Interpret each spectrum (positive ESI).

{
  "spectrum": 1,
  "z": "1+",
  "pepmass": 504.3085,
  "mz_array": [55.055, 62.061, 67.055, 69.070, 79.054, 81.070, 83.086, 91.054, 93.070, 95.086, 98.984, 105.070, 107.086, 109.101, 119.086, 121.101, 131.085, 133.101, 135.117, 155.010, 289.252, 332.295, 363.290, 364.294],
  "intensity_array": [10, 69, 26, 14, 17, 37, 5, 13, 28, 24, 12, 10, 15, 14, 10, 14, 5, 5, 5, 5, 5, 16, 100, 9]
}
[M+H]+ of LPE 20:3, C25H46NO7P (rule-based lipid annotation). Retention 6.2 min.
Peaks: m/z 363.290 C23H39O3+; m/z 332.295 C22H38NO+; m/z 289.252 C20H33O+; m/z 155.010 C3H8O5P+; m/z 135.117 C10H15+; m/z 133.101 C10H13+; m/z 131.085 C10H11+; m/z 121.101 C9H13+; m/z 119.086 C9H11+; m/z 109.101 C8H13+; m/z 107.086 C8H11+; m/z 105.070 C8H9+; m/z 98.984 H4O4P+; m/z 95.086 C7H11+; m/z 93.070 C7H9+; m/z 91.054 C7H7+; m/z 83.086 C6H11+; m/z 81.070 C6H9+; m/z 79.054 C6H7+; m/z 69.070 C5H9+; m/z 67.055 C5H7+; m/z 62.061 C2H8NO+; m/z 55.055 C4H7+

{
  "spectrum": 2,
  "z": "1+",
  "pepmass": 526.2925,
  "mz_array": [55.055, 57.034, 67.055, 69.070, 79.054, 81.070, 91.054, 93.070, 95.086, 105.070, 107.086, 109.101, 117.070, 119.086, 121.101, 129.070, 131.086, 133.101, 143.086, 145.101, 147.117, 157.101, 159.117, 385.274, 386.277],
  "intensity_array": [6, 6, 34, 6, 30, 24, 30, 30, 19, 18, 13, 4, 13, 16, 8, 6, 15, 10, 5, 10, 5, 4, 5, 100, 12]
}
lysophosphatidylethanolamine; LPE 22:6; C27H44NO7P; [M+H]+. The chain is known only by its carbons and double bonds. Retention 5.9 min.
Peaks: m/z 385.274 C25H37O3+; m/z 159.117 C12H15+; m/z 157.101 C12H13+; m/z 147.117 C11H15+; m/z 145.101 C11H13+; m/z 143.086 C11H11+; m/z 133.101 C10H13+; m/z 131.086 C10H11+; m/z 129.070 C10H9+; m/z 121.101 C9H13+; m/z 119.086 C9H11+; m/z 117.070 C9H9+; m/z 109.101 C8H13+; m/z 107.086 C8H11+; m/z 105.070 C8H9+; m/z 95.086 C7H11+; m/z 93.070 C7H9+; m/z 91.054 C7H7+; m/z 81.070 C6H9+; m/z 79.054 C6H7+; m/z 69.070 C5H9+; m/z 67.055 C5H7+; m/z 57.034 C3H5O+; m/z 55.055 C4H7+

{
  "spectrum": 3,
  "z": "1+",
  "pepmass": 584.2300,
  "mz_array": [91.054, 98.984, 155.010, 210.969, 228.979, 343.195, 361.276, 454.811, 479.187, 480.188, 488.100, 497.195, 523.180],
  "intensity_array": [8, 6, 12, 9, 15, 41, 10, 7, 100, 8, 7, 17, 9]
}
Unassigned. Retention 5.9 min.

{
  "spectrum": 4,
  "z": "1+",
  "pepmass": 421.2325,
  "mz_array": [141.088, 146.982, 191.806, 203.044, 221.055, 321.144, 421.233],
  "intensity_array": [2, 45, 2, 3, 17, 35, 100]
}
C18H39NaO7P+; most likely C18H39O7P as [M+Na]+. No structure assigned. Class: Organic phosphoric acids and derivatives. (p = 1.00). Retention 6.4 min.
Possible structures for C18H39O7P [M+Na]+ (probability): Tri(butoxyethyl)phosphate, CCCCOCCOP(=O)(OCCOCCCC)OCCOCCCC: 17%; none of these: 83%
Peaks: m/z 421.233 C18H39NaO7P+ (precursor); m/z 321.144 C12H27NaO6P+; m/z 221.055 C6H15NaO5P+; m/z 203.044 C6H13NaO4P+; m/z 146.982 C2H5NaO4P+; m/z 141.088 C6H14NaO2+

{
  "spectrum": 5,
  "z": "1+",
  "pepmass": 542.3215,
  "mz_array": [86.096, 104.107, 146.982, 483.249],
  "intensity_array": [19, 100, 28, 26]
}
C26H50NNaO7P+; most likely C26H50NO7P as [M+Na]+. No structure assigned. Class: Glycerophospholipids. (p = 0.99). Retention 6.2 min.
Peaks: m/z 483.249 C23H41NaO7P+; m/z 146.982 C2H5NaO4P+; m/z 104.107 C5H14NO+; m/z 86.096 C5H12N+

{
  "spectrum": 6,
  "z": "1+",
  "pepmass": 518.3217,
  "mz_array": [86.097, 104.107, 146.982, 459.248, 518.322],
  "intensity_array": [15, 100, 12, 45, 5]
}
LPC 16:0, C24H50NO7P, [M+Na]+ (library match). Class: lysophosphatidylcholine. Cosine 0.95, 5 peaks. Retention 6.3 min.
Peaks: m/z 518.322 C24H50NNaO7P+ (precursor); m/z 459.248 C21H41NaO7P+; m/z 146.982 C2H5NaO4P+; m/z 104.107 C5H14NO+; m/z 86.097 C5H12N+

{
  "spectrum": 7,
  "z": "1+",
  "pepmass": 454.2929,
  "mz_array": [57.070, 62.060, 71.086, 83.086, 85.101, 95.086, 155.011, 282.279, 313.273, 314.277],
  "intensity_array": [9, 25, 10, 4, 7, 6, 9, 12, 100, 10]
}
LPE 16:0, C21H44NO7P, [M+H]+; lysophosphatidylethanolamine by its class-specific fragments. Retention 6.1 min.
Peaks: m/z 313.273 C19H37O3+; m/z 282.279 C18H36NO+; m/z 155.011 C3H8O5P+; m/z 95.086 C7H11+; m/z 85.101 C6H13+; m/z 83.086 C6H11+; m/z 71.086 C5H11+; m/z 62.060 C2H8NO+; m/z 57.070 C4H9+

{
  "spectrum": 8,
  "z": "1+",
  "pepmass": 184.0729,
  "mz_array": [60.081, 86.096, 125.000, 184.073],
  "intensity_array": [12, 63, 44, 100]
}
The ion is C5H15NO4P+. (p = 1.00). Retention 6.0 min.
Peaks: m/z 184.073 C5H15NO4P+ (precursor); m/z 125.000 C2H6O4P+; m/z 86.096 C5H12N+; m/z 60.081 C3H10N+

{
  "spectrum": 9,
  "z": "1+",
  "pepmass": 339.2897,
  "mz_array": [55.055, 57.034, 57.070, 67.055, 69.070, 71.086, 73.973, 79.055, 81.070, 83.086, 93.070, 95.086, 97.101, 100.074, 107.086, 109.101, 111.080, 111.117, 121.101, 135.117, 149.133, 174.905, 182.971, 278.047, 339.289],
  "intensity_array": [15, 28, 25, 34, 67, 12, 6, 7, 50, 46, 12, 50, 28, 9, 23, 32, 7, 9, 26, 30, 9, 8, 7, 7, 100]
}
C21H39O3+; most likely C21H40O4 as [M+H-H2O]+. No structure assigned. Class: Glycerolipids. (p = 0.97). Retention 6.2 min.
Peaks: m/z 339.289 C21H39O3+ (precursor); m/z 149.133 C11H17+; m/z 135.117 C10H15+; m/z 121.101 C9H13+; m/z 111.117 C8H15+; m/z 111.080 C7H11O+; m/z 109.101 C8H13+; m/z 107.086 C8H11+; m/z 97.101 C7H13+; m/z 95.086 C7H11+; m/z 93.070 C7H9+; m/z 83.086 C6H11+; m/z 81.070 C6H9+; m/z 79.055 C6H7+; m/z 71.086 C5H11+; m/z 69.070 C5H9+; m/z 67.055 C5H7+; m/z 57.070 C4H9+; m/z 57.034 C3H5O+; m/z 55.055 C4H7+

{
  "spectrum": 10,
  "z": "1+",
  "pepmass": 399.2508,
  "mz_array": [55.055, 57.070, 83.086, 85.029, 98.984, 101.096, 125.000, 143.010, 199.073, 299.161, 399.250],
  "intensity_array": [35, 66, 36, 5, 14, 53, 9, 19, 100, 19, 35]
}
C18H39O7P, seen as [M+H]+; assigned to Tri(butoxyethyl)phosphate, CCCCOCCOP(=O)(OCCOCCCC)OCCOCCCC. Class: Organic phosphoric acids and derivatives. (p = 0.97). Retention 6.4 min.
Possible structures for C18H39O7P [M+H]+ (probability): Tri(butoxyethyl)phosphate, CCCCOCCOP(=O)(OCCOCCCC)OCCOCCCC: 97%; none of these: 3%
Peaks: m/z 399.250 C18H40O7P+ (precursor); m/z 299.161 C12H28O6P+; m/z 199.073 C6H16O5P+; m/z 143.010 C2H8O5P+; m/z 125.000 C2H6O4P+; m/z 101.096 C6H13O+; m/z 98.984 H4O4P+; m/z 85.029 C4H5O2+; m/z 83.086 C6H11+; m/z 57.070 C4H9+; m/z 55.055 C4H7+

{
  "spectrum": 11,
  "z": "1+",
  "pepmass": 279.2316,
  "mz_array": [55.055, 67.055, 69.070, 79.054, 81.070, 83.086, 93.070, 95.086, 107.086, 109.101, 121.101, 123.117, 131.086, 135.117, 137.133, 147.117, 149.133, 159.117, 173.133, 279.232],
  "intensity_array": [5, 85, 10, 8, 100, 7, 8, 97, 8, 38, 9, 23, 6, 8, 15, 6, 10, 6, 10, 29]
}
The ion is C18H31O2+. Class: Fatty Acyls. May be an in-source fragment. (p = 1.00). Retention 6.2 min.
Peaks: m/z 279.232 C18H31O2+ (precursor); m/z 149.133 C11H17+; m/z 147.117 C11H15+; m/z 137.133 C10H17+; m/z 135.117 C10H15+; m/z 131.086 C10H11+; m/z 123.117 C9H15+; m/z 121.101 C9H13+; m/z 109.101 C8H13+; m/z 107.086 C8H11+; m/z 95.086 C7H11+; m/z 93.070 C7H9+; m/z 83.086 C6H11+; m/z 81.070 C6H9+; m/z 79.054 C6H7+; m/z 69.070 C5H9+; m/z 67.055 C5H7+; m/z 55.055 C4H7+

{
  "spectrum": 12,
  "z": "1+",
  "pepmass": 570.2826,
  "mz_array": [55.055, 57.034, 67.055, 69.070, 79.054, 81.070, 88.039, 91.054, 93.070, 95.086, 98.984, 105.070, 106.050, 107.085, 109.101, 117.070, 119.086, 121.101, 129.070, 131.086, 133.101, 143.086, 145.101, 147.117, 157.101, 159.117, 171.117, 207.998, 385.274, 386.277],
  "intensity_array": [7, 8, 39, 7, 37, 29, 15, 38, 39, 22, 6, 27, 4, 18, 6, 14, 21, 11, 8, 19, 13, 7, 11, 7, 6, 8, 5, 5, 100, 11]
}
Level 3: C28H44NO9P | [M+H]+ | LPS 22:6 or isomer. The chain is known only by its carbons and double bonds. (lysophosphatidylserine). Retention 5.9 min.
Peaks: m/z 385.274 C25H37O3+; m/z 171.117 C13H15+; m/z 159.117 C12H15+; m/z 157.101 C12H13+; m/z 147.117 C11H15+; m/z 145.101 C11H13+; m/z 143.086 C11H11+; m/z 133.101 C10H13+; m/z 131.086 C10H11+; m/z 129.070 C10H9+; m/z 121.101 C9H13+; m/z 119.086 C9H11+; m/z 117.070 C9H9+; m/z 109.101 C8H13+; m/z 107.085 C8H11+; m/z 106.050 C3H8NO3+; m/z 105.070 C8H9+; m/z 98.984 H4O4P+; m/z 95.086 C7H11+; m/z 93.070 C7H9+; m/z 91.054 C7H7+

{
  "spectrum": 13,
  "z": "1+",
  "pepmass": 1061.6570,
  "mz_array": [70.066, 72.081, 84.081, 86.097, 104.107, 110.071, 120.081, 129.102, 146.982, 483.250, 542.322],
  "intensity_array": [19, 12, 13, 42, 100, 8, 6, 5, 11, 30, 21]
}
The ion is C52H100N2NaO14P2+. Class: Glycerophospholipids. (p = 0.91). Retention 6.1 min.
Peaks: m/z 146.982 C2H5NaO4P+; m/z 129.102 C6H13N2O+; m/z 120.081 C8H10N+; m/z 104.107 C5H14NO+; m/z 86.097 C5H12N+; m/z 84.081 C5H10N+; m/z 72.081 C4H10N+; m/z 70.066 C4H8N+

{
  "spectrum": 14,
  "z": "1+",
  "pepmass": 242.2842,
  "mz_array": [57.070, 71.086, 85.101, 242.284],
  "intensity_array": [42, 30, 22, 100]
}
The ion is C16H36N+. Class: Organonitrogen compounds. (p = 1.00). Retention 6.2 min.
Peaks: m/z 242.284 C16H36N+ (precursor); m/z 85.101 C6H13+; m/z 71.086 C5H11+; m/z 57.070 C4H9+

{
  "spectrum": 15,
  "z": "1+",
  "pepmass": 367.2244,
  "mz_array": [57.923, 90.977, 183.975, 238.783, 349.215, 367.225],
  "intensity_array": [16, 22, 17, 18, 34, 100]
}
Unassigned. Retention 6.4 min.

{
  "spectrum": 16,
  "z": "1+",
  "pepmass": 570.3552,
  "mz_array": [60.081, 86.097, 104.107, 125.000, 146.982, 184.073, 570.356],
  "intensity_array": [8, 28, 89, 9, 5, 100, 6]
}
C30H53NO7P+; most likely C30H52NO7P as [M+H]+. No structure assigned. Class: Glycerophospholipids. (p = 0.99). Retention 6.2 min.
Peaks: m/z 570.356 C30H53NO7P+ (precursor); m/z 184.073 C5H15NO4P+; m/z 125.000 C2H6O4P+; m/z 104.107 C5H14NO+; m/z 86.097 C5H12N+; m/z 60.081 C3H10N+

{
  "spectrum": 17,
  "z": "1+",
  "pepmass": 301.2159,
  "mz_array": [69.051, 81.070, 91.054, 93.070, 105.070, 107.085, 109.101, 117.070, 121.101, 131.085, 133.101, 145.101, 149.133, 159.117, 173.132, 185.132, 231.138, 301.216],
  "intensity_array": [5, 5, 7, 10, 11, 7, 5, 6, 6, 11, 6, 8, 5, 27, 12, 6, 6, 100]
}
The ion is C20H29O2+. (p = 1.00). Retention 6.1 min.
Peaks: m/z 301.216 C20H29O2+ (precursor); m/z 231.138 C15H19O2+; m/z 185.132 C14H17+; m/z 173.132 C13H17+; m/z 159.117 C12H15+; m/z 149.133 C11H17+; m/z 145.101 C11H13+; m/z 133.101 C10H13+; m/z 131.085 C10H11+; m/z 121.101 C9H13+; m/z 117.070 C9H9+; m/z 109.101 C8H13+; m/z 107.085 C8H11+; m/z 105.070 C8H9+; m/z 93.070 C7H9+; m/z 91.054 C7H7+; m/z 81.070 C6H9+

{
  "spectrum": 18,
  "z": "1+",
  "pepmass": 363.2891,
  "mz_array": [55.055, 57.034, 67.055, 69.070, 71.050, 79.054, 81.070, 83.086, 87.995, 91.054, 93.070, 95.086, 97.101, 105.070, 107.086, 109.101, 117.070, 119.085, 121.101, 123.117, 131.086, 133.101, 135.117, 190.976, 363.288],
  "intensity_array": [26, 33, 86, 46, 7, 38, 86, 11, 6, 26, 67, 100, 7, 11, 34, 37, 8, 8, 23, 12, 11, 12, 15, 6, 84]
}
The ion is C23H39O3+. (p = 1.00). Retention 6.0 min.
Peaks: m/z 363.288 C23H39O3+ (precursor); m/z 135.117 C10H15+; m/z 133.101 C10H13+; m/z 131.086 C10H11+; m/z 123.117 C9H15+; m/z 121.101 C9H13+; m/z 119.085 C9H11+; m/z 117.070 C9H9+; m/z 109.101 C8H13+; m/z 107.086 C8H11+; m/z 105.070 C8H9+; m/z 97.101 C7H13+; m/z 95.086 C7H11+; m/z 93.070 C7H9+; m/z 91.054 C7H7+; m/z 83.086 C6H11+; m/z 81.070 C6H9+; m/z 79.054 C6H7+; m/z 71.050 C4H7O+; m/z 69.070 C5H9+; m/z 67.055 C5H7+; m/z 57.034 C3H5O+; m/z 55.055 C4H7+

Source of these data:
Species: Mus musculus
Mass spectrometer: Q Exactive
Sample: material: liver; extract: methanol-water (1:1); method: reverse phase C18, positive ESI, Q Exactive
Study: ABX 3D Mouse Plates 1-16
